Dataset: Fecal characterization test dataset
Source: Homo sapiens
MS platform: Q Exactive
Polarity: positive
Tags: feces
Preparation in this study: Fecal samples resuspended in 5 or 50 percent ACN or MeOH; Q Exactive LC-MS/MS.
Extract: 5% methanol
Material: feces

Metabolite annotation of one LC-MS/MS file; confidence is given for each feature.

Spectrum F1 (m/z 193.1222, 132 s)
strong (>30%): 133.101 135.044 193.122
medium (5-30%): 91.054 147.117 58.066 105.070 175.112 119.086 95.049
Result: The ion is C12H17O2+.
Assigned peaks: 193.122 = C12H17O2+ precursor; 175.112 = C12H15O+ loss of H2O; 147.117 = C11H15+ loss of CH2O2; 135.044 = C8H7O2+ loss of C4H10; 133.101 = C10H13+ loss of C2H4O2; 119.086 = C9H11+ loss of C3H6O2; 105.070 = C8H9+ loss of C4H8O2; 95.049 = C6H7O+ loss of C6H10O; 91.054 = C7H7+

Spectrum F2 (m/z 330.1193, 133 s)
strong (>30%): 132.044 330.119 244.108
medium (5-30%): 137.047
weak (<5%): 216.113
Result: Ion C15H16N5O4+; neutral C15H15N5O4, RDBE 11; structure open.
Assigned peaks: 330.119 = C15H16N5O4+ precursor; 244.108 = C13H14N3O2+ loss of C2H2N2O2; 216.113 = C12H14N3O+; 137.047 = C7H7NO2+•; 132.044 = C8H6NO+

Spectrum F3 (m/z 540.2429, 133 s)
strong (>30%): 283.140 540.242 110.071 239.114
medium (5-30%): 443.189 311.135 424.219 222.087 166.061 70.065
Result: Ion C25H35N5NaO7+, likely [M+Na]+ of C25H35N5O7; structure open.
Assigned peaks: 540.242 = C25H35N5NaO7+ precursor; 443.189 = C20H28N4NaO6+ loss of C5H7NO; 311.135 = C13H19N4O5+; 283.140 = C12H19N4O4+; 239.114 = C10H15N4O3+; 222.087 = C10H12N3O3+; 166.061 = C7H8N3O2+; 110.071 = C5H8N3+; 70.065 = C4H8N+
Possible structures for C25H35N5O7 [M+Na]+ (probability): 17% O=C1CCC(C(=O)N2CCCC2C(=O)N2CCCC2C(=O)N2CCCC2C(=O)N2CCCC2C(=O)O)N1 (in silico); 83% none of these

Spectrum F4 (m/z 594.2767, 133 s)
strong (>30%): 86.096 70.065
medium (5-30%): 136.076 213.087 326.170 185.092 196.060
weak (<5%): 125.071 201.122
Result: Ion C27H40N5O10+, likely [M+H]+ of C27H39N5O10; structure open. Likely class: Polypeptides.
Assigned peaks: 326.170 = C15H24N3O5+; 213.087 = C9H13N2O4+; 201.122 = C9H17N2O3+; 196.060 = C9H10NO4+; 185.092 = C8H13N2O3+; 136.076 = C8H10NO+; 125.071 = C6H9N2O+; 86.096 = C5H12N+; 70.065 = C4H8N+
Possible structures for C27H39N5O10 [M+H]+ (probability): 19% CCC(C)C(NC(=O)C1CCCN1C(=O)C(N)CC(=O)O)C(=O)NC(Cc1ccc(O)cc1)C(=O)NC(CO)C(=O)O (in silico); 81% none of these

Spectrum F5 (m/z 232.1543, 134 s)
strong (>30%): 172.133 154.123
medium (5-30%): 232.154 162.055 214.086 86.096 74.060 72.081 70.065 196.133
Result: The ion is C11H22NO4+.
Assigned peaks: 232.154 = C11H22NO4+ precursor; 196.133 = C11H18NO2+ loss of 2 H2O; 172.133 = C9H18NO2+ loss of C2H4O2; 154.123 = C9H16NO+ loss of C2H6O3; 86.096 = C5H12N+; 74.060 = C3H8NO+; 72.081 = C4H10N+; 70.065 = C4H8N+

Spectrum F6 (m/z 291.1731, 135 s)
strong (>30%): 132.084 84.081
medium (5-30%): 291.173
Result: Ion C13H27N2O3S+, likely [M+H]+ of C13H26N2O3S; structure open. Likely class: Carboxylic acids and derivatives.
Assigned peaks: 291.173 = C13H27N2O3S+ precursor; 132.084 = C6H14NS+; 84.081 = C5H10N+

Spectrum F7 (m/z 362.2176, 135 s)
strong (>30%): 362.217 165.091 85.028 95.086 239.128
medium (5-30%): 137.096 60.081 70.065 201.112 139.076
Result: Lipid CAR 10:1;O3 (C17H31NO7, [M+H]+); chains and positions are not fixed.
Assigned peaks: 362.217 = C17H32NO7+ precursor; 201.112 = C10H17O4+; 165.091 = C10H13O2+; 139.076 = C8H11O2+; 137.096 = C9H13O+; 95.086 = C7H11+; 85.028 = C4H5O2+; 70.065 = C4H8N+; 60.081 = C3H10N+

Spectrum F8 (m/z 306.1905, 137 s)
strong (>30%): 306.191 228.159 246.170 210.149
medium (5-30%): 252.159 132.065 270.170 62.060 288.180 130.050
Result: Ion C14H28NO6+, likely [M+H]+ of C14H27NO6; structure open.
Assigned peaks: 306.191 = C14H28NO6+ precursor; 288.180 = C14H26NO5+ loss of H2O; 270.170 = C14H24NO4+ loss of 2 H2O; 252.159 = C14H22NO3+ loss of 3 H2O; 246.170 = C12H24NO4+ loss of C2H4O2; 228.159 = C12H22NO3+ loss of C2H6O3; 210.149 = C12H20NO2+ loss of C2H8O4; 132.065 = C5H10NO3+; 130.050 = C5H8NO3+; 62.060 = C2H8NO+

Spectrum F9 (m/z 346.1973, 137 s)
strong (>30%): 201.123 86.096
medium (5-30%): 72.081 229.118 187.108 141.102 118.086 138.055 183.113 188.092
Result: Ion C15H28N3O6+, likely [M+H]+ of C15H27N3O6; structure open.
Assigned peaks: 229.118 = C10H17N2O4+; 201.123 = C9H17N2O3+; 188.092 = C8H14NO4+; 187.108 = C8H15N2O3+; 183.113 = C9H15N2O2+; 141.102 = C7H13N2O+; 138.055 = C7H8NO2+; 118.086 = C5H12NO2+; 86.096 = C5H12N+; 72.081 = C4H10N+
Possible structures for C15H27N3O6 [M+H]+ (probability): 14% Leu-Asp-Val, CC(C)CC(N)C(=O)NC(CC(=O)O)C(=O)NC(C(=O)O)C(C)C; 13% Asp-Leu-Val, CC(C)CC(NC(=O)C(N)CC(=O)O)C(=O)NC(C(=O)O)C(C)C; 8% Asp-Ile-Val, CCC(C)C(NC(=O)C(N)CC(=O)O)C(=O)NC(C(=O)O)C(C)C; 5% Ile-Asp-Val, CCC(C)C(N)C(=O)NC(CC(=O)O)C(=O)NC(C(=O)O)C(C)C; 60% none of these

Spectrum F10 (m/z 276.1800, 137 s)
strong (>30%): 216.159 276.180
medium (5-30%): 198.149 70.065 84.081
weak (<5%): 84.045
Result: Ion C13H26NO5+, likely [M+H]+ of C13H25NO5; structure open.
Assigned peaks: 276.180 = C13H26NO5+ precursor; 216.159 = C11H22NO3+ loss of C2H4O2; 198.149 = C11H20NO2+ loss of C2H6O3; 84.081 = C5H10N+; 84.045 = C4H6NO+; 70.065 = C4H8N+

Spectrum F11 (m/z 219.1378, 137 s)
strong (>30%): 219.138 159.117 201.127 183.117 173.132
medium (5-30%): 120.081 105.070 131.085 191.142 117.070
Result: Formula only (level 4): ion C14H19O2+; adduct uncertain.
Assigned peaks: 219.138 = C14H19O2+ precursor; 201.127 = C14H17O+ loss of H2O; 191.142 = C13H19O+ loss of CO; 183.117 = C14H15+ loss of 2 H2O; 173.132 = C13H17+ loss of CH2O2; 159.117 = C12H15+ loss of C2H4O2; 131.085 = C10H11+ loss of C4H8O2; 117.070 = C9H9+; 105.070 = C8H9+

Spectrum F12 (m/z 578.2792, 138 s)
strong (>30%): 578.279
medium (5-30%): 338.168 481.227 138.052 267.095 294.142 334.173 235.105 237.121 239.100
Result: Ion C25H41N5NaO9+, likely [M+Na]+ of C25H41N5O9; structure open.
Assigned peaks: 578.279 = C25H41N5NaO9+ precursor; 481.227 = C20H34N4NaO8+ loss of C5H7NO; 338.168 = C14H25N3NaO5+; 267.095 = C10H16N2NaO5+; 239.100 = C9H16N2NaO4+; 237.121 = C10H18N2NaO3+; 235.105 = C10H16N2NaO3+; 138.052 = C5H9NNaO2+

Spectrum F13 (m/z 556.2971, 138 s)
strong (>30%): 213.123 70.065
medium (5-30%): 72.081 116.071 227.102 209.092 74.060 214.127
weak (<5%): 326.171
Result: Ion C25H42N5O9+, likely [M+H]+ of C25H41N5O9; structure open.
Assigned peaks: 326.171 = C15H24N3O5+; 227.102 = C10H15N2O4+; 213.123 = C10H17N2O3+; 209.092 = C10H13N2O3+; 116.071 = C5H10NO2+; 74.060 = C3H8NO+; 72.081 = C4H10N+; 70.065 = C4H8N+
Possible structures for C25H41N5O9 [M+H]+ (probability): 20% CC(=O)NC(C(=O)NC(C(=O)NC(C(=O)N1CCCC1C(=O)N1CCCC1C(=O)O)C(C)C)C(C)O)C(C)O (in silico); 80% none of these

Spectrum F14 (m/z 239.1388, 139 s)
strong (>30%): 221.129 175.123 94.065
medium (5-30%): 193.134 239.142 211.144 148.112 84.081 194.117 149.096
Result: Ion C12H19N2O3+, likely [M+H]+ of C12H18N2O3; structure open.
Assigned peaks: 221.129 = C12H17N2O2+ loss of H2O; 211.144 = C11H19N2O2+ loss of CO; 194.117 = C11H16NO2+ loss of CH3NO; 193.134 = C11H17N2O+ loss of CH2O2; 175.123 = C11H15N2+ loss of CH2O2 + H2O; 149.096 = C10H13O+ loss of C2H6N2O2; 148.112 = C10H14N+ loss of C2H5NO3; 94.065 = C6H8N+; 84.081 = C5H10N+

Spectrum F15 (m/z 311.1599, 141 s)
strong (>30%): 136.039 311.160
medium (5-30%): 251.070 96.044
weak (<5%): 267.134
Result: Level 4: C15H22N2O5 | [M+H]+.
Assigned peaks: 311.160 = C15H23N2O5+ precursor; 267.134 = C13H19N2O4+ loss of C2H4O; 136.039 = C7H6NO2+; 96.044 = C5H6NO+

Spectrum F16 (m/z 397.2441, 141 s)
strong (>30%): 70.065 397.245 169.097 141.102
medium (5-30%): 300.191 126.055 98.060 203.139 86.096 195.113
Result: Ion C19H33N4O5+, likely [M+H]+ of C19H32N4O5; structure open. Likely class: Polypeptides.
Assigned peaks: 397.245 = C19H33N4O5+ precursor; 300.191 = C14H26N3O4+ loss of C5H7NO; 203.139 = C9H19N2O3+; 195.113 = C10H15N2O2+; 169.097 = C8H13N2O2+; 141.102 = C7H13N2O+; 126.055 = C6H8NO2+; 98.060 = C5H8NO+; 86.096 = C5H12N+; 70.065 = C4H8N+
Possible structures for C19H32N4O5 [M+H]+ (probability): 6% CC(C)CC(NC(=O)C(C)NC(=O)C1CCCN1C(=O)C1CCCN1)C(=O)O (in silico); 5% CCC(C)C(NC(=O)C(C)NC(=O)C1CCCN1C(=O)C1CCCN1)C(=O)O (in silico); 89% none of these

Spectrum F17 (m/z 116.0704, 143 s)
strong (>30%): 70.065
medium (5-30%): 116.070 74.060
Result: The ion is C5H10NO2+. Likely class: Carboxylic acids and derivatives. Possibly formed in the source.
Assigned peaks: 116.070 = C5H10NO2+ precursor; 74.060 = C3H8NO+ loss of C2H2O; 70.065 = C4H8N+ loss of CH2O2

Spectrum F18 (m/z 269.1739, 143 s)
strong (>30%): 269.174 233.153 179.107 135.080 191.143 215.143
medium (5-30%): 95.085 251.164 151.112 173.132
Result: Ion C15H25O4+, likely [M+H]+ of C15H24O4; structure open.
Assigned peaks: 269.174 = C15H25O4+ precursor; 251.164 = C15H23O3+ loss of H2O; 233.153 = C15H21O2+ loss of 2 H2O; 215.143 = C15H19O+ loss of 3 H2O; 191.143 = C13H19O+ loss of C2H6O3; 179.107 = C11H15O2+ loss of C4H10O2; 173.132 = C13H17+ loss of C2H8O4; 151.112 = C10H15O+; 135.080 = C9H11O+; 95.085 = C7H11+
Possible structures for C15H24O4 [M+H]+ (probability): 10% Deoxydihydro-artemisinin, CC1CCC2C(C)C(O)OC3OC4(C)CCC1C32O4; 3% CC1CCC2C(C)COC3OC4(C)CCC1C32OO4; 87% none of these

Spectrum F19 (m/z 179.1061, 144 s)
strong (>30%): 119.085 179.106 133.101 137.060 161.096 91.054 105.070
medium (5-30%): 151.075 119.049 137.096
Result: The ion is C11H15O2+.
Assigned peaks: 179.106 = C11H15O2+ precursor; 161.096 = C11H13O+ loss of H2O; 151.075 = C9H11O2+ loss of C2H4; 137.096 = C9H13O+ loss of C2H2O; 137.060 = C8H9O2+ loss of C3H6; 133.101 = C10H13+ loss of CH2O2; 119.085 = C9H11+ loss of C2H4O2; 119.049 = C8H7O+ loss of C3H8O; 105.070 = C8H9+ loss of C3H6O2; 91.054 = C7H7+ loss of C4H8O2

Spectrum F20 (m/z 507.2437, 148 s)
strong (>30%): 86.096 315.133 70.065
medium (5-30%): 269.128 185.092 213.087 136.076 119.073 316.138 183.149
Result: Ion C24H35N4O8+, likely [M+H]+ of C24H34N4O8; structure open.
Assigned peaks: 315.133 = C17H19N2O4+; 269.128 = C16H17N2O2+; 213.087 = C9H13N2O4+; 185.092 = C8H13N2O3+; 183.149 = C10H19N2O+; 136.076 = C8H10NO+; 119.073 = C8H9N+•; 86.096 = C5H12N+; 70.065 = C4H8N+
Possible structures for C24H34N4O8 [M+H]+ (probability): 15% CCC(C)C(NC(=O)C1CCCN1C(=O)C(N)CC(=O)O)C(=O)NC(Cc1ccc(O)cc1)C(=O)O (in silico); 85% none of these

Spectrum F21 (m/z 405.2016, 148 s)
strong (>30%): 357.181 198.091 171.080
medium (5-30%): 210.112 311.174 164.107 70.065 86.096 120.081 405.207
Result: The ion is C21H29N2O6+. Likely class: Carboxylic acids and derivatives.
Assigned peaks: 405.207 = C21H29N2O6+ precursor; 357.181 = C20H25N2O4+ loss of CH4O2; 311.174 = C19H23N2O2+ loss of C2H6O4; 210.112 = C11H16NO3+; 198.091 = C13H12NO+; 171.080 = C12H11O+; 164.107 = C10H14NO+; 120.081 = C8H10N+; 86.096 = C5H12N+; 70.065 = C4H8N+

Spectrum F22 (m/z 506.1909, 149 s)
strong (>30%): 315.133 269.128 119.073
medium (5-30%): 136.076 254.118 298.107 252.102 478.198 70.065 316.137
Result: Ion C27H28N3O7+, likely [M+H]+ of C27H27N3O7; structure open. Likely class: Carboxylic acids and derivatives.
Assigned peaks: 478.198 = C26H28N3O6+ loss of CO; 315.133 = C17H19N2O4+; 298.107 = C17H16NO4+; 269.128 = C16H17N2O2+; 254.118 = C16H16NO2+; 252.102 = C16H14NO2+; 136.076 = C8H10NO+; 119.073 = C8H9N+•; 70.065 = C4H8N+
Possible structures for C27H27N3O7 [M+H]+ (probability): 14% NC1Cc2ccc(O)c(c2)Oc2ccc(cc2)CC(C(=O)O)NC(=O)C(Cc2ccc(O)cc2)NC1=O (in silico); 3% NC1Cc2ccc(cc2)Oc2cc(ccc2O)CC(C(=O)O)N=C(O)C(Cc2ccc(O)cc2)N=C1O (in silico); 83% none of these

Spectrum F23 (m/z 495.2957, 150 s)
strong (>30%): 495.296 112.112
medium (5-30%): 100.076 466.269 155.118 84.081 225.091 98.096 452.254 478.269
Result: Ion C28H39N4O4+, likely [M+H]+ of C28H38N4O4; structure open. Likely class: Macrolactams.
Assigned peaks: 495.296 = C28H39N4O4+ precursor; 478.269 = C28H36N3O4+ loss of NH3; 466.269 = C27H36N3O4+ loss of CH3N; 452.254 = C26H34N3O4+ loss of C2H5N; 225.091 = C15H13O2+; 155.118 = C8H15N2O+; 112.112 = C7H14N+; 100.076 = C5H10NO+; 98.096 = C6H12N+; 84.081 = C5H10N+
Possible structures for C28H38N4O4 [M+H]+ (probability): 18% O=C1CC2NCCCNCCCCN(CCCN1)C(=O)CCc1ccc(O)c(c1)Oc1ccc2cc1 (in silico); 82% none of these

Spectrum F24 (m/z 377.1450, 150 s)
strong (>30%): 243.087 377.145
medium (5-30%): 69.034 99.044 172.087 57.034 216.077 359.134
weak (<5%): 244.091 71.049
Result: C17H20N4O6, seen as [M+H]+. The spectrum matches Riboflavin, Cc1cc2nc3c(O)nc(=O)nc-3n(CC(O)C(O)C(O)CO)c2cc1C (MSI level 2).
Assigned peaks: 377.145 = C17H21N4O6+ precursor; 359.134 = C17H19N4O5+ loss of H2O; 243.087 = C12H11N4O2+; 216.077 = C11H10N3O2+; 172.087 = C10H10N3+; 99.044 = C5H7O2+; 71.049 = C4H7O+; 69.034 = C4H5O+; 57.034 = C3H5O+

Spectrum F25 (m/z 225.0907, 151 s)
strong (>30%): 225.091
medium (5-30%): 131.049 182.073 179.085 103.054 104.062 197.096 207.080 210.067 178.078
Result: The ion is C15H13O2+.
Assigned peaks: 225.091 = C15H13O2+ precursor; 210.067 = C14H10O2+•; 207.080 = C15H11O+ loss of H2O; 197.096 = C14H13O+ loss of CO; 182.073 = C13H10O+•; 179.085 = C14H11+ loss of CH2O2; 178.078 = C14H10+•; 131.049 = C9H7O+ loss of C6H6O; 104.062 = C8H8+•; 103.054 = C8H7+

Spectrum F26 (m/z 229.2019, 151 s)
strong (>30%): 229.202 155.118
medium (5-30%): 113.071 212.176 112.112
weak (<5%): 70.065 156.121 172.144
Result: Ion C11H25N4O+, likely [M+H]+ of C11H24N4O; structure open.
Assigned peaks: 229.202 = C11H25N4O+ precursor; 212.176 = C11H22N3O+ loss of NH3; 172.144 = C8H18N3O+ loss of C3H7N; 155.118 = C8H15N2O+ loss of C3H10N2; 113.071 = C5H9N2O+; 112.112 = C7H14N+; 70.065 = C4H8N+
Possible structures for C11H24N4O [M+H]+ (probability): 15% NCCCNCCCCN1CCCNC1=O (in silico); 3% N-(3-aminopropyl)-N'-(3-isocyanatopropyl)butane-1,4-diamine, NCCCNCCCCNCCCN=C=O; 82% none of these

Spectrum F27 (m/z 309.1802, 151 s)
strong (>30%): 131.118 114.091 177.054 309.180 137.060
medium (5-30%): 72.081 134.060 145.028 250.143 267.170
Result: The ion is C16H25N2O4+. Likely class: Phenols.
Assigned peaks: 309.180 = C16H25N2O4+ precursor; 267.170 = C14H23N2O3+ loss of C2H2O; 250.143 = C14H20NO3+ loss of C2H5NO; 177.054 = C10H9O3+; 145.028 = C9H5O2+; 137.060 = C8H9O2+; 134.060 = C8H8NO+; 131.118 = C6H15N2O+; 114.091 = C6H12NO+; 72.081 = C4H10N+

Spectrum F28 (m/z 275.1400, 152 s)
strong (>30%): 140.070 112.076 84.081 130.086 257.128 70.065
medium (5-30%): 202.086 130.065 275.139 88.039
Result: Ion C15H19N2O3+, likely [M+H]+ of C15H18N2O3; structure open.
Assigned peaks: 275.139 = C15H19N2O3+ precursor; 257.128 = C15H17N2O2+ loss of H2O; 202.086 = C12H12NO2+ loss of C3H7NO; 140.070 = C7H10NO2+; 130.086 = C6H12NO2+; 130.065 = C9H8N+; 112.076 = C6H10NO+; 88.039 = C3H6NO2+; 84.081 = C5H10N+; 70.065 = C4H8N+
Possible structures for C15H18N2O3 [M+H]+ (probability): 10% O=C(O)CCCCNCC(=O)c1c[nH]c2ccccc12 (in silico); 90% none of these

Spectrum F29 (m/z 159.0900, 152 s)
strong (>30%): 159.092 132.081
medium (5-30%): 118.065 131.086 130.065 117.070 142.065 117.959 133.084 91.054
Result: The ion is C10H11N2+.
Assigned peaks: 159.092 = C10H11N2+ precursor; 142.065 = C10H8N+ loss of NH3; 132.081 = C9H10N+ loss of HCN; 130.065 = C9H8N+ loss of CH3N; 118.065 = C8H8N+ loss of C2H3N; 117.070 = C9H9+ loss of CH2N2; 91.054 = C7H7+ loss of C3H4N2

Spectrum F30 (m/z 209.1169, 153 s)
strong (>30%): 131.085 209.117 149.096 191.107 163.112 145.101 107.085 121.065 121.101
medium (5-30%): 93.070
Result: The ion is C12H17O3+.
Assigned peaks: 209.117 = C12H17O3+ precursor; 191.107 = C12H15O2+ loss of H2O; 163.112 = C11H15O+ loss of CH2O2; 149.096 = C10H13O+ loss of C2H4O2; 145.101 = C11H13+ loss of CH2O2 + H2O; 131.085 = C10H11+ loss of C2H6O3; 121.101 = C9H13+ loss of C3H4O3; 121.065 = C8H9O+ loss of C4H8O2; 107.085 = C8H11+; 93.070 = C7H9+

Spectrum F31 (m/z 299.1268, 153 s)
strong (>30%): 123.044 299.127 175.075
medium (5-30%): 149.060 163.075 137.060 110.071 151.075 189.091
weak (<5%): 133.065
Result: The ion is C18H19O4+.
Assigned peaks: 299.127 = C18H19O4+ precursor; 189.091 = C12H13O2+; 175.075 = C11H11O2+; 163.075 = C10H11O2+; 151.075 = C9H11O2+; 149.060 = C9H9O2+; 137.060 = C8H9O2+; 133.065 = C9H9O+; 123.044 = C7H7O2+

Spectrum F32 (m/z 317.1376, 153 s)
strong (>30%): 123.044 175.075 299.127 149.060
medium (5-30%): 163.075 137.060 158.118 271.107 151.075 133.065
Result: The ion is C18H21O5+.
Assigned peaks: 299.127 = C18H19O4+ loss of H2O; 175.075 = C11H11O2+; 163.075 = C10H11O2+; 151.075 = C9H11O2+; 149.060 = C9H9O2+; 137.060 = C8H9O2+; 133.065 = C9H9O+; 123.044 = C7H7O2+

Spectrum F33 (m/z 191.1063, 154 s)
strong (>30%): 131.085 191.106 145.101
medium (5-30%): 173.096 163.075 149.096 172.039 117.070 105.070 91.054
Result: The ion is C12H15O2+. Possibly formed in the source.
Assigned peaks: 191.106 = C12H15O2+ precursor; 173.096 = C12H13O+ loss of H2O; 163.075 = C10H11O2+ loss of C2H4; 149.096 = C10H13O+ loss of C2H2O; 145.101 = C11H13+ loss of CH2O2; 131.085 = C10H11+ loss of C2H4O2; 117.070 = C9H9+ loss of C3H6O2; 105.070 = C8H9+ loss of C4H6O2; 91.054 = C7H7+

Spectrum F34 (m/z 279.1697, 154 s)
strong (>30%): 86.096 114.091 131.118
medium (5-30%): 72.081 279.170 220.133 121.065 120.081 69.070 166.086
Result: Ion C15H23N2O3+, likely [M+H]+ of C15H22N2O3; structure open. Likely class: Carboxylic acids and derivatives.
Assigned peaks: 279.170 = C15H23N2O3+ precursor; 220.133 = C13H18NO2+ loss of C2H5NO; 166.086 = C9H12NO2+; 131.118 = C6H15N2O+; 121.065 = C8H9O+; 120.081 = C8H10N+; 114.091 = C6H12NO+; 86.096 = C5H12N+; 72.081 = C4H10N+; 69.070 = C5H9+
Possible structures for C15H22N2O3 [M+H]+ (probability): 16% H-Ile-Phe, CCC(C)C(N)C(=O)NC(Cc1ccccc1)C(=O)O; 12% H-Leu-Phe-OH, CC(C)CC(N)C(=O)NC(Cc1ccccc1)C(=O)O; 72% none of these

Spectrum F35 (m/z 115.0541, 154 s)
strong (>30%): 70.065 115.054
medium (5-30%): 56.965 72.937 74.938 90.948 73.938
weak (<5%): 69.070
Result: Not annotated.

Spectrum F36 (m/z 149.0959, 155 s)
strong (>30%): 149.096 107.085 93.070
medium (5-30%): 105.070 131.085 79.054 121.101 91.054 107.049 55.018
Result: The ion is C10H13O+.
Assigned peaks: 149.096 = C10H13O+ precursor; 131.085 = C10H11+ loss of H2O; 121.101 = C9H13+ loss of CO; 107.085 = C8H11+ loss of C2H2O; 107.049 = C7H7O+ loss of C3H6; 105.070 = C8H9+ loss of C2H4O; 93.070 = C7H9+ loss of C3H4O; 91.054 = C7H7+ loss of C3H6O; 79.054 = C6H7+ loss of C4H6O; 55.018 = C3H3O+ loss of C7H10

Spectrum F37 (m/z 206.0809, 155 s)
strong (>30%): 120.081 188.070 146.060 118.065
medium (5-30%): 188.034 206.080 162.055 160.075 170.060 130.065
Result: The ion is C11H12NO3+.
Assigned peaks: 206.080 = C11H12NO3+ precursor; 188.070 = C11H10NO2+ loss of H2O; 170.060 = C11H8NO+ loss of 2 H2O; 162.055 = C9H8NO2+ loss of C2H4O; 160.075 = C10H10NO+ loss of CH2O2; 146.060 = C9H8NO+ loss of C2H4O2; 130.065 = C9H8N+ loss of C2H4O3; 120.081 = C8H10N+ loss of C3H2O3; 118.065 = C8H8N+ loss of C3H4O3

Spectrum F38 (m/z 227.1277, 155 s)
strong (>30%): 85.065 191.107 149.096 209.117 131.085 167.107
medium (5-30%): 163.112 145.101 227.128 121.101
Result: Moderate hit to 12-hydroxyjasmonic acid, O=C(O)CC1CCC(=O)C1CC=CCCO; C12H18O4 as [M+H]+. The formula is firmer than the structure.
Assigned peaks: 227.128 = C12H19O4+ precursor; 209.117 = C12H17O3+ loss of H2O; 191.107 = C12H15O2+ loss of 2 H2O; 167.107 = C10H15O2+ loss of C2H4O2; 163.112 = C11H15O+ loss of CH2O2 + H2O; 149.096 = C10H13O+ loss of C2H6O3; 145.101 = C11H13+ loss of CH6O4; 131.085 = C10H11+ loss of C2H8O4; 85.065 = C5H9O+
